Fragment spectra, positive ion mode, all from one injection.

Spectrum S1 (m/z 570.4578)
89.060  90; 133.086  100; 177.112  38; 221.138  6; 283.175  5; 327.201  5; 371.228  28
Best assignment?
Likely formula C29H60O9 ([M+NH4]+, ion C29H64NO9+). Likely class: Organooxygen compounds. RT 53.9 min.
Chance of each structure for C29H60O9 [M+NH4]+: CCCCCCCCCCCC(C)OCCOCCOCCOCCOCCOCCOCCOCCO 26%; CCCCCCCCCCCCCOCCOCCOCCOCCOCCOCCOCCOCCO 14%; CCCCCCCCCCC(CC)OCCOCCOCCOCCOCCOCCOCCOCCO (in silico) 4%; CCCCCCC(CCCCCC)OCCOCCOCCOCCOCCOCCOCCOCCO (in silico) 3%; not listed 53%
Peaks: 89.060 C4H9O2+; 133.086 C6H13O3+; 177.112 C8H17O4+; 221.138 C10H21O5+; 283.175 C12H27O7+; 327.201 C14H31O8+; 371.228 C16H35O9+

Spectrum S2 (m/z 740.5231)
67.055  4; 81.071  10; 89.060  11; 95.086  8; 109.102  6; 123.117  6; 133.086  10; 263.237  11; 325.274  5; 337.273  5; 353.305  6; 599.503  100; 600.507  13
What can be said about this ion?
Level 3: PE 36:4 | C41H74NO8P | [M+H]+. RT 54.0 min.
Peaks: 67.055 C5H7+; 81.071 C6H9+; 95.086 C7H11+; 109.102 C8H13+; 123.117 C9H15+; 263.237 C18H31O+; 325.274 C20H37O3+; 337.273 C21H37O3+; 353.305 C22H41O3+; 599.503 C39H67O4+

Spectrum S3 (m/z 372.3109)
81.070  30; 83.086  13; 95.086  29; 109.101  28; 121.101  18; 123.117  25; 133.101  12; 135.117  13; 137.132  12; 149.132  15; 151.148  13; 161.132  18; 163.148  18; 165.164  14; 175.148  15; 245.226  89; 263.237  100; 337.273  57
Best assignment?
Composition C21H42NO4+; not identified further. RT 54.2 min.
Peaks: 81.070 C6H9+; 83.086 C6H11+; 95.086 C7H11+; 109.101 C8H13+; 121.101 C9H13+; 123.117 C9H15+; 133.101 C10H13+; 135.117 C10H15+; 137.132 C10H17+; 149.132 C11H17+; 151.148 C11H19+; 161.132 C12H17+; 163.148 C12H19+; 165.164 C12H21+; 175.148 C13H19+; 245.226 C18H29+; 263.237 C18H31O+; 337.273 C21H37O3+

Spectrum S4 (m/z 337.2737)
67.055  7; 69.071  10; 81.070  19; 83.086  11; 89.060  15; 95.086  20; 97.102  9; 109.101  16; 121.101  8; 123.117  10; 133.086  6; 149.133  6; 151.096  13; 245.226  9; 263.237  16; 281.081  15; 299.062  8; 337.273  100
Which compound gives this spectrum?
Composition C21H37O3+; not identified further. May be an in-source fragment of S3. RT 54.2 min.
Peaks: 67.055 C5H7+; 69.071 C5H9+; 81.070 C6H9+; 83.086 C6H11+; 95.086 C7H11+; 97.102 C7H13+; 109.101 C8H13+; 121.101 C9H13+; 123.117 C9H15+; 149.133 C11H17+; 245.226 C18H29+; 263.237 C18H31O+; 337.273 C21H37O3+ precursor

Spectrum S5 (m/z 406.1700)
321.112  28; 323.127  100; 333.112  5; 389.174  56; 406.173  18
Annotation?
No confident match or formula. RT 54.2 min.

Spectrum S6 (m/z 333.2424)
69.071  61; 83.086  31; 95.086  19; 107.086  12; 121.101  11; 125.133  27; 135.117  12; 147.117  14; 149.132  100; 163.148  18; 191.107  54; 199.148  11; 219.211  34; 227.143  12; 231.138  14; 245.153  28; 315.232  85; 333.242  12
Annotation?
Composition C21H33O3+; not identified further. Likely class: Prenol lipids. RT 54.2 min.
Peaks: 69.071 C5H9+; 83.086 C6H11+; 95.086 C7H11+; 107.086 C8H11+; 121.101 C9H13+; 125.133 C9H17+; 135.117 C10H15+; 147.117 C11H15+; 149.132 C11H17+; 163.148 C12H19+; 191.107 C12H15O2+; 199.148 C15H19+; 219.211 C16H27+; 231.138 C15H19O2+; 245.153 C16H21O2+; 315.232 C21H31O2+; 333.242 C21H33O3+ precursor

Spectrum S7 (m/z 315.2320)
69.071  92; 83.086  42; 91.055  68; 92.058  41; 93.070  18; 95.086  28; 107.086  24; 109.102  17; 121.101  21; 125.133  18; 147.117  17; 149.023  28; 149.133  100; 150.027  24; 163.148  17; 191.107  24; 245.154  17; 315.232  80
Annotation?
Composition C21H31O2+; not identified further. RT 54.2 min.
Peaks: 69.071 C5H9+; 83.086 C6H11+; 91.055 C7H7+; 93.070 C7H9+; 95.086 C7H11+; 107.086 C8H11+; 109.102 C8H13+; 121.101 C9H13+; 125.133 C9H17+; 147.117 C11H15+; 149.133 C11H17+; 163.148 C12H19+; 191.107 C12H15O2+; 245.154 C16H21O2+; 315.232 C21H31O2+ precursor

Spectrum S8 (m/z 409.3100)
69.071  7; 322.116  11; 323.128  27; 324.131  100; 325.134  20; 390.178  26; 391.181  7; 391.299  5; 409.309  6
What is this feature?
No annotation. RT 54.3 min.

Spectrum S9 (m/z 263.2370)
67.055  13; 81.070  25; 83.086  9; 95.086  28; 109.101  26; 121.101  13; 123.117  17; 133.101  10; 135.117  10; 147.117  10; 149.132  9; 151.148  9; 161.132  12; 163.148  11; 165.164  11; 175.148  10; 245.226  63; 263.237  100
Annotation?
Composition C18H31O+; not identified further. Likely class: Fatty Acyls. May be an in-source fragment. RT 54.4 min.
Peaks: 67.055 C5H7+; 81.070 C6H9+; 83.086 C6H11+; 95.086 C7H11+; 109.101 C8H13+; 121.101 C9H13+; 123.117 C9H15+; 133.101 C10H13+; 135.117 C10H15+; 147.117 C11H15+; 149.132 C11H17+; 151.148 C11H19+; 161.132 C12H17+; 163.148 C12H19+; 165.164 C12H21+; 175.148 C13H19+; 245.226 C18H29+; 263.237 C18H31O+ precursor

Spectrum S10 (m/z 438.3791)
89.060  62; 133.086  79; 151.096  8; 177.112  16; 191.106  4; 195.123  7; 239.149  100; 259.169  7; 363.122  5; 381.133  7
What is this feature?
Likely formula C23H48O6 ([M+NH4]+, ion C23H52NO6+). Likely class: Organooxygen compounds. RT 54.4 min.
Chance of each structure for C23H48O6 [M+NH4]+: 2-[2-[2-[2-(2-tridecoxyethoxy)ethoxy]ethoxy]ethoxy]ethanol, CCCCCCCCCCCCCOCCOCCOCCOCCOCCO 22%; CCCCCCCCCCCC(C)OCCOCCOCCOCCOCCO (in silico) 5%; not listed 73%
Peaks: 151.096 C6H15O4+; 195.123 C8H19O5+; 239.149 C10H23O6+

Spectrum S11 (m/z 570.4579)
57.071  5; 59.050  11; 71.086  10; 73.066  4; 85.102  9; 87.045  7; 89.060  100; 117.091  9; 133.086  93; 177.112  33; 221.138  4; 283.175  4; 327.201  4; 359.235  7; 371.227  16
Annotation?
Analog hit: Polidocanol | CCCCCCCCCCCCOCCOCCOCCOCCOCCOCCOCCOCCOCCO | [M+NH4]+ | delta -30.0106 | -CH2O. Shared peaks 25, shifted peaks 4. Ion C29H64NO9+, neutral C29H60O9. The formula is firmer than the structure. RT 54.6 min.
Peaks: 57.071 C4H9+; 59.050 C3H7O+; 71.086 C5H11+; 73.066 C4H9O+; 85.102 C6H13+; 87.045 C4H7O2+; 89.060 C4H9O2+; 117.091 C6H13O2+; 133.086 C6H13O3+; 177.112 C8H17O4+; 221.138 C10H21O5+; 283.175 C12H27O7+; 327.201 C14H31O8+; 371.227 C16H35O9+

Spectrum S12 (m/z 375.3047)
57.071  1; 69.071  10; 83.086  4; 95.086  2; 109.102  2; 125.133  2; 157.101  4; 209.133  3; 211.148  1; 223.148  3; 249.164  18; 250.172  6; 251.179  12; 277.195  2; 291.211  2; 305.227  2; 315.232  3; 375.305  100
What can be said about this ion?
Composition C28H39+; not identified further. RT 54.8 min.
Peaks: 57.071 C4H9+; 69.071 C5H9+; 83.086 C6H11+; 95.086 C7H11+; 109.102 C8H13+; 125.133 C9H17+; 157.101 C12H13+; 209.133 C16H17+; 211.148 C16H19+; 223.148 C17H19+; 249.164 C19H21+; 250.172 C19H22+•; 251.179 C19H23+; 277.195 C21H25+; 291.211 C22H27+; 305.227 C23H29+; 375.305 C28H39+ precursor

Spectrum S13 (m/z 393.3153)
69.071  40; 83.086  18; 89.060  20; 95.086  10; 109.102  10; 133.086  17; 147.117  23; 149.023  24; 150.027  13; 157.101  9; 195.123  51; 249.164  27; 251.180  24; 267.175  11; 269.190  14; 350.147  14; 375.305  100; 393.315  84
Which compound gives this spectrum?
Composition C28H41O+; not identified further. RT 54.8 min.
Peaks: 69.071 C5H9+; 83.086 C6H11+; 95.086 C7H11+; 109.102 C8H13+; 147.117 C11H15+; 157.101 C12H13+; 249.164 C19H21+; 251.180 C19H23+; 267.175 C19H23O+; 269.190 C19H25O+; 375.305 C28H39+; 393.315 C28H41O+ precursor

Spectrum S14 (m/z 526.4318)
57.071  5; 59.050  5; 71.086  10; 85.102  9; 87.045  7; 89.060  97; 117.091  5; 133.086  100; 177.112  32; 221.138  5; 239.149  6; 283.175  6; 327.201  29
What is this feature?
Likely formula C27H56O8 ([M+NH4]+, ion C27H60NO8+). Likely class: Organooxygen compounds. RT 54.8 min.
Chance of each structure for C27H56O8 [M+NH4]+: CCCCCCCCCCCCCOCCOCCOCCOCCOCCOCCOCCO 19%; CCCCCCCCCCCC(C)OCCOCCOCCOCCOCCOCCOCCO (in silico) 10%; not listed 71%
Peaks: 57.071 C4H9+; 59.050 C3H7O+; 71.086 C5H11+; 85.102 C6H13+; 87.045 C4H7O2+; 117.091 C6H13O2+; 239.149 C10H23O6+; 283.175 C12H27O7+; 327.201 C14H31O8+

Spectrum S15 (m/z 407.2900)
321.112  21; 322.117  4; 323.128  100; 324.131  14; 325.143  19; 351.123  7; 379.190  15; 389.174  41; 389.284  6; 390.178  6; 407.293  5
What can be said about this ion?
No confident match or formula. RT 54.9 min.

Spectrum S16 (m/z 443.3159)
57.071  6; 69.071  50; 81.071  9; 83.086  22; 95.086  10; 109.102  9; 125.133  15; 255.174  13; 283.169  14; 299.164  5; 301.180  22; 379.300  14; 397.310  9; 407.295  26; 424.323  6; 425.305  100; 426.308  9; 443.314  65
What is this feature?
No confident match or formula. RT 54.9 min.

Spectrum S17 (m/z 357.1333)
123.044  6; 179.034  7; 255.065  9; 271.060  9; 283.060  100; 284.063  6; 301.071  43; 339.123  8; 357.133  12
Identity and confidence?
Composition C20H21O6+; not identified further. RT 54.9 min.
Peaks: 123.044 C7H7O2+; 179.034 C9H7O4+; 255.065 C15H11O4+; 271.060 C15H11O5+; 283.060 C16H11O5+; 301.071 C16H13O6+; 339.123 C20H19O5+; 357.133 C20H21O6+ precursor

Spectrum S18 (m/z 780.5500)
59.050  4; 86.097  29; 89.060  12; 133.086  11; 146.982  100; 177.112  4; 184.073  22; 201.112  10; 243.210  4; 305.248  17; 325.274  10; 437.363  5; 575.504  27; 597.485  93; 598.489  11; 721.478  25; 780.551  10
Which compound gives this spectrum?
Likely formula C42H80NO8P ([M+Na]+, ion C42H80NNaO8P+). Likely class: Glycerophospholipids. RT 55.0 min.
Peaks: 59.050 C3H7O+; 86.097 C5H12N+; 146.982 C2H5NaO4P+; 201.112 C10H17O4+; 243.210 C18H27+; 305.248 C20H33O2+; 721.478 C39H71NaO8P+; 780.551 C42H80NNaO8P+ precursor

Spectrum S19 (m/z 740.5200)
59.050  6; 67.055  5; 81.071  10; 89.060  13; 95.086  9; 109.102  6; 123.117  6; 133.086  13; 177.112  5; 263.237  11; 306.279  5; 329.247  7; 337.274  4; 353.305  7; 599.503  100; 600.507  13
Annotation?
phosphatidylethanolamine; PE 36:4; C41H74NO8P; [M+H]+. RT 55.0 min.
Peaks: 59.050 C3H7O+; 67.055 C5H7+; 81.071 C6H9+; 95.086 C7H11+; 109.102 C8H13+; 123.117 C9H15+; 263.237 C18H31O+; 306.279 C20H36NO+; 329.247 C22H33O2+; 337.274 C21H37O3+; 353.305 C22H41O3+; 599.503 C39H67O4+

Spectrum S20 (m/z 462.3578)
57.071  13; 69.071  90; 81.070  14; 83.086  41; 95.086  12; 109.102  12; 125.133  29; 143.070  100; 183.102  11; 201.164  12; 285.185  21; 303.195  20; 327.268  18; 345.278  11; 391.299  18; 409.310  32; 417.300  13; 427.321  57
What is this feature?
Composition C28H48NO4+; not identified further. RT 55.3 min.
Peaks: 57.071 C4H9+; 69.071 C5H9+; 81.070 C6H9+; 83.086 C6H11+; 95.086 C7H11+; 109.102 C8H13+; 125.133 C9H17+; 143.070 C7H11O3+; 183.102 C10H15O3+; 201.164 C15H21+; 303.195 C19H27O3+; 327.268 C23H35O+; 345.278 C23H37O2+; 391.299 C28H39O+; 409.310 C28H41O2+; 417.300 C26H41O4+; 427.321 C28H43O3+

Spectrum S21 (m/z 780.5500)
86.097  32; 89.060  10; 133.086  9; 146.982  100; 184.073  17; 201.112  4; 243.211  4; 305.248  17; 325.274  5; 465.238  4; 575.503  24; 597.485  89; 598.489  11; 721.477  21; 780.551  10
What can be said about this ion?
Likely formula C42H80NO8P ([M+Na]+, ion C42H80NNaO8P+). Likely class: Glycerophospholipids. RT 55.6 min.
Peaks: 86.097 C5H12N+; 146.982 C2H5NaO4P+; 201.112 C10H17O4+; 243.211 C18H27+; 305.248 C20H33O2+; 465.238 C23H39NaO6P+; 721.477 C39H71NaO8P+; 780.551 C42H80NNaO8P+ precursor

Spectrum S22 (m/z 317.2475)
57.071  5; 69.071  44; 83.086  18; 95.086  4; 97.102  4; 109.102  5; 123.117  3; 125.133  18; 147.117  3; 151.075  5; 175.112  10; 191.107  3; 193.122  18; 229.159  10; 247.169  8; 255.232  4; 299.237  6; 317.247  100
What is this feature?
Likely formula C21H32O2 ([M+H]+, ion C21H33O2+). RT 55.7 min.
Chance of each structure for C21H32O2 [M+H]+: CC(C)C(C)C=CC(C)C1CCC2C3=CC(=O)OC3CCC21C (in silico) 13%; not listed 87%
Peaks: 57.071 C4H9+; 69.071 C5H9+; 83.086 C6H11+; 95.086 C7H11+; 97.102 C7H13+; 109.102 C8H13+; 123.117 C9H15+; 125.133 C9H17+; 147.117 C11H15+; 151.075 C9H11O2+; 175.112 C12H15O+; 191.107 C12H15O2+; 193.122 C12H17O2+; 229.159 C16H21O+; 247.169 C16H23O2+; 299.237 C21H31O+; 317.247 C21H33O2+ precursor

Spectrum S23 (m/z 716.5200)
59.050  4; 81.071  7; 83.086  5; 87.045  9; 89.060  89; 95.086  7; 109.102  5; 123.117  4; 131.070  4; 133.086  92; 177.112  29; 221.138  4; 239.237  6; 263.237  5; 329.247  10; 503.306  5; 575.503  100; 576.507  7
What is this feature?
[M+H]+ of PE 34:2, C39H74NO8P (rule-based lipid annotation). RT 55.9 min.
Peaks: 59.050 C3H7O+; 81.071 C6H9+; 83.086 C6H11+; 87.045 C4H7O2+; 95.086 C7H11+; 109.102 C8H13+; 123.117 C9H15+; 131.070 C6H11O3+; 239.237 C16H31O+; 263.237 C18H31O+; 329.247 C22H33O2+; 575.503 C37H67O4+

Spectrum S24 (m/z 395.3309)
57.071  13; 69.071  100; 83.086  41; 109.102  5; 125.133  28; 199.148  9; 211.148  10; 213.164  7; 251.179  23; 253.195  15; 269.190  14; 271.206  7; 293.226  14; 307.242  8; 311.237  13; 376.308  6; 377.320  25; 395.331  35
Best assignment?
Composition C28H43O+; not identified further. Likely class: Steroids and steroid derivatives. RT 56.1 min.
Peaks: 57.071 C4H9+; 69.071 C5H9+; 83.086 C6H11+; 109.102 C8H13+; 125.133 C9H17+; 199.148 C15H19+; 211.148 C16H19+; 213.164 C16H21+; 251.179 C19H23+; 253.195 C19H25+; 269.190 C19H25O+; 271.206 C19H27O+; 293.226 C22H29+; 307.242 C23H31+; 311.237 C22H31O+; 377.320 C28H41+; 395.331 C28H43O+ precursor

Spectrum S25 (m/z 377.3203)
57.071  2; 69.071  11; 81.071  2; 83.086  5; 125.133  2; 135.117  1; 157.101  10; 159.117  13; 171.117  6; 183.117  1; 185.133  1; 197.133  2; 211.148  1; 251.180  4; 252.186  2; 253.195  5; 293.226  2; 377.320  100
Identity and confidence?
Composition C28H41+; not identified further. RT 56.2 min.
Chance of each structure for C28H44O2 [M+H-2H2O]+: CC1=C(C=CC2=CCCC3(C)C2CCC3C(C)C=CC(C)C(C)C)CC(O)CC1O 6%; CC(C)C(C)C=CC(C)C1CCC2C3=C(CCC21C)C1(C)CCC(O)CC1(O)C=C3 (in silico) 5%; not listed 89%
Peaks: 57.071 C4H9+; 69.071 C5H9+; 81.071 C6H9+; 83.086 C6H11+; 125.133 C9H17+; 135.117 C10H15+; 157.101 C12H13+; 159.117 C12H15+; 171.117 C13H15+; 183.117 C14H15+; 185.133 C14H17+; 197.133 C15H17+; 211.148 C16H19+; 251.180 C19H23+; 253.195 C19H25+; 293.226 C22H29+; 377.320 C28H41+ precursor

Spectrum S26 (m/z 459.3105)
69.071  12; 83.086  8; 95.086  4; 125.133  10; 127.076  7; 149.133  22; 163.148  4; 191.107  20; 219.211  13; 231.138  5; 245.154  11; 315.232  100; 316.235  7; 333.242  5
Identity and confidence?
Composition C28H43O5+; not identified further. Likely class: Prenol lipids. RT 56.2 min.
Peaks: 69.071 C5H9+; 83.086 C6H11+; 95.086 C7H11+; 125.133 C9H17+; 127.076 C7H11O2+; 149.133 C11H17+; 163.148 C12H19+; 191.107 C12H15O2+; 219.211 C16H27+; 231.138 C15H19O2+; 245.154 C16H21O2+; 315.232 C21H31O2+; 333.242 C21H33O3+

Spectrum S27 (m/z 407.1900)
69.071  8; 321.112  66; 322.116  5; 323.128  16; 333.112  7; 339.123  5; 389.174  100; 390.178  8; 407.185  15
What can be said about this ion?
Unassigned. RT 56.3 min.

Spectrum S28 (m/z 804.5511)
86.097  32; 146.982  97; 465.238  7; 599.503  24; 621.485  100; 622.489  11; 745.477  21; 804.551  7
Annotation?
Likely formula C44H80NO8P ([M+Na]+, ion C44H80NNaO8P+). Likely class: Glycerophospholipids. RT 56.6 min.
Peaks: 86.097 C5H12N+; 146.982 C2H5NaO4P+; 465.238 C23H39NaO6P+; 745.477 C41H71NaO8P+; 804.551 C44H80NNaO8P+ precursor

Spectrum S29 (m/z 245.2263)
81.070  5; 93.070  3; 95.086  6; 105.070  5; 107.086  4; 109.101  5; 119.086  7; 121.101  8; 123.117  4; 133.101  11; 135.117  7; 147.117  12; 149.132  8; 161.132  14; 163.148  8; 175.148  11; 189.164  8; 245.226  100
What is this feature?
Composition C18H29+; not identified further. RT 56.6 min.
Peaks: 81.070 C6H9+; 93.070 C7H9+; 95.086 C7H11+; 105.070 C8H9+; 107.086 C8H11+; 109.101 C8H13+; 119.086 C9H11+; 121.101 C9H13+; 123.117 C9H15+; 133.101 C10H13+; 135.117 C10H15+; 147.117 C11H15+; 149.132 C11H17+; 161.132 C12H17+; 163.148 C12H19+; 175.148 C13H19+; 189.164 C14H21+; 245.226 C18H29+ precursor

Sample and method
Species: Aspergillus nidulans
Instrument: Q Exactive
Preparation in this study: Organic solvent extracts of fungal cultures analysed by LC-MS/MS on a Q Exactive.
Genotype: wild type
Extract: organic solvent extract
Strain: FGSC A4
Study: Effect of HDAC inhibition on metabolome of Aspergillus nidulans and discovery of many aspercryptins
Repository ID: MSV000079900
